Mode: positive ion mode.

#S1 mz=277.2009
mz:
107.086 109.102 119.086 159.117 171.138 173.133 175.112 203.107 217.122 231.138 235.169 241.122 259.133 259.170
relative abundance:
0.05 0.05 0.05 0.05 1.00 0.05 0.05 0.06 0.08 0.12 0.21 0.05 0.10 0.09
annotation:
[C8H11+] [C8H13+] [C9H11+] [C12H15+] [C10H19O2+] [C13H17+] [C12H15O+] - - - - - - -
C14H29O5+; most likely C14H28O5 as [M+H]+. No structure assigned. Observed at 9.1 min.
Chance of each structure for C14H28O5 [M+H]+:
  18% 2-[2-(2-hydroxyethoxy)ethoxy]ethyl octanoate, CCCCCCCC(=O)OCCOCCOCCO
  82% something else

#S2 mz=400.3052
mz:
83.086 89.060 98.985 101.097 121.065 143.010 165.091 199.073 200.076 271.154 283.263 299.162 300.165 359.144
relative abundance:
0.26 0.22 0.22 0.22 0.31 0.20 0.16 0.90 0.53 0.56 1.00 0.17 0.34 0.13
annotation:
[C6H11+] - - [C6H13O+] [C8H9O+] - [C10H13O2+] - - [C14H23O5+] [C18H35O2+] - - -
C22H42NO5+; most likely C22H38O5 as [M+NH4]+. No structure assigned. Likely class: Benzene and substituted derivatives. Observed at 10.4 min.
Chance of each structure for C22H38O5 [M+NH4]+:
  44% Triton X-45(n=4), CC(C)(C)CC(C)(C)c1ccc(OCCOCCOCCOCCO)cc1
  56% something else

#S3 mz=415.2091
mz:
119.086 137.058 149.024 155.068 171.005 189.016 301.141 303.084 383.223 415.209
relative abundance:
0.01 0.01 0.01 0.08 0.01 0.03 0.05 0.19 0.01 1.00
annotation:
[C9H11+] [C6H10NaO2+] [C8H5O3+] [C6H12NaO3+] - [C8H6NaO4+] [C16H22NaO4+] [C14H16NaO6+] - [precursor]
C22H32NaO6+; most likely C22H32O6 as [M+Na]+. No structure assigned. Observed at 10.6 min.
Chance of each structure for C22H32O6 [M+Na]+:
  16% CCCCCCCCOC(=O)c1ccccc1C(=O)OCCCCCC(=O)O (in silico)
  84% something else

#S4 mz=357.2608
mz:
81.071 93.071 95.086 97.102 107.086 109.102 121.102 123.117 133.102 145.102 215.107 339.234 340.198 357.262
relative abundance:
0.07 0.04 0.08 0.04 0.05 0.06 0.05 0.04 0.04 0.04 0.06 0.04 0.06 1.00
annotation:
[C6H9+] [C7H9+] [C7H11+] [C7H13+] [C8H11+] [C8H13+] [C9H13+] [C9H15+] [C10H13+] - - - - [precursor]
C18H38NaO5+; most likely C18H38O5 as [M+Na]+. No structure assigned. Likely class: Organooxygen compounds. This ion alone may not settle the call. Observed at 10.4 min.

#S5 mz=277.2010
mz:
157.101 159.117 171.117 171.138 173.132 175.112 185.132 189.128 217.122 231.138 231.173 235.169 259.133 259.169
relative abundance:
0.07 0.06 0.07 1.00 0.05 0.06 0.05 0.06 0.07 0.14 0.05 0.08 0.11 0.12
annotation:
- [C12H15+] - [C10H19O2+] [C13H17+] [C12H15O+] - [C13H17O+] - - - - - -
C14H29O5+; most likely C14H28O5 as [M+H]+. No structure assigned. Observed at 8.6 min.
Chance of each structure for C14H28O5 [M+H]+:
  18% 2-[2-(2-hydroxyethoxy)ethoxy]ethyl octanoate, CCCCCCCC(=O)OCCOCCOCCO
  82% something else

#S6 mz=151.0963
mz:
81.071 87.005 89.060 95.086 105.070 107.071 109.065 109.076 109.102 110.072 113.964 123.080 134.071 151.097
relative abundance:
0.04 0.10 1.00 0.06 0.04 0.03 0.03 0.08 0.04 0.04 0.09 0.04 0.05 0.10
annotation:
- - [C4H9O2+] - - - - - - - - - - [precursor]
The ion is C6H15O4+. Likely class: Organooxygen compounds. May be an in-source fragment. Observed at 10.6 min.

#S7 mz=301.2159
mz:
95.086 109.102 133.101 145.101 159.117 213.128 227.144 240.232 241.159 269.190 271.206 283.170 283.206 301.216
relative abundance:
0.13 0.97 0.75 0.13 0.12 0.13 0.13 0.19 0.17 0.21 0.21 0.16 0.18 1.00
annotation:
[C7H11+] [C8H13+] [C10H13+] - [C12H15+] [C15H17O+] [C16H19O+] - [C17H21O+] [C19H25O+] [C19H27O+] - [C20H27O+] [precursor]
The ion is C20H29O2+. Observed at 10.5 min.

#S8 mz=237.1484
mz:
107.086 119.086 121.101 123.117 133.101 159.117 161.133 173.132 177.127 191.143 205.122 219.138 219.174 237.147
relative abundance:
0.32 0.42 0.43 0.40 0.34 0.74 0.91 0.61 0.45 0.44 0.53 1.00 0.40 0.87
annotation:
[C8H11+] [C9H11+] [C9H13+] [C9H15+] [C10H13+] [C12H15+] [C12H17+] [C13H17+] [C12H17O+] [C13H19O+] - [C14H19O2+] - [precursor]
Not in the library, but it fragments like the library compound (CC1=C(CCC(C)CC(=O)O)C2(C)CCCC(C)(C)C2C(=O)C1) offset by -84.0939 = -C6H12. 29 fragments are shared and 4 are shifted. Formula C14H20O3, [M+H]+. The scaffold is a hypothesis. Observed at 9.4 min.

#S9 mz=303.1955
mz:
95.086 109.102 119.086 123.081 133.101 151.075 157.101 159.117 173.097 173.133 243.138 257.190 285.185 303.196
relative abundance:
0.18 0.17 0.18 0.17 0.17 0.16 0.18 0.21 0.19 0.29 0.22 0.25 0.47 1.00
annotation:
[C7H11+] [C8H13+] [C9H11+] [C8H11O+] [C10H13+] [C9H11O2+] - [C12H15+] - [C13H17+] [C16H19O2+] [C18H25O+] [C19H25O2+] [precursor]
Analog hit: parthenolide | C=C1C(=O)OC2C1CCC(C)=CCCC1(C)OC21 | [M+H]+ | delta +54.0470 | +C4H6. (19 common, 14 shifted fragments) Formula C19H26O3, [M+H]+. Treat the relationship as a lead only. Observed at 9.9 min.

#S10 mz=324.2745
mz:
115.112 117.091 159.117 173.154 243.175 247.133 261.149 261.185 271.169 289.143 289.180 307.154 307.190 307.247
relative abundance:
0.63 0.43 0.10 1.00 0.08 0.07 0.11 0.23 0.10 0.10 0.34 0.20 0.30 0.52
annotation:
[C7H15O+] [C6H13O2+] [C12H15+] [C10H21O2+] - - - - - - - - - -
C16H38NO5+; most likely C16H34O5 as [M+NH4]+. No structure assigned. Likely class: Organooxygen compounds. Observed at 9.1 min.
Chance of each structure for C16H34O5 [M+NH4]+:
  9% CCCCOCC(C)OCC(C)OCC(C)OCC(C)O
  8% 3-[3-[3-(3-butoxypropoxy)propoxy]propoxy]propan-1-ol, CCCCOCCCOCCCOCCCOCCCO
  83% something else

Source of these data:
Source given for the study: environmental samples
Acquired on: Q Exactive
Preparation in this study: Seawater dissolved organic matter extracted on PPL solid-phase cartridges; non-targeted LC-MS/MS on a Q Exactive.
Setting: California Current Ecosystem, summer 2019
Extract: PPL solid-phase extraction
Material: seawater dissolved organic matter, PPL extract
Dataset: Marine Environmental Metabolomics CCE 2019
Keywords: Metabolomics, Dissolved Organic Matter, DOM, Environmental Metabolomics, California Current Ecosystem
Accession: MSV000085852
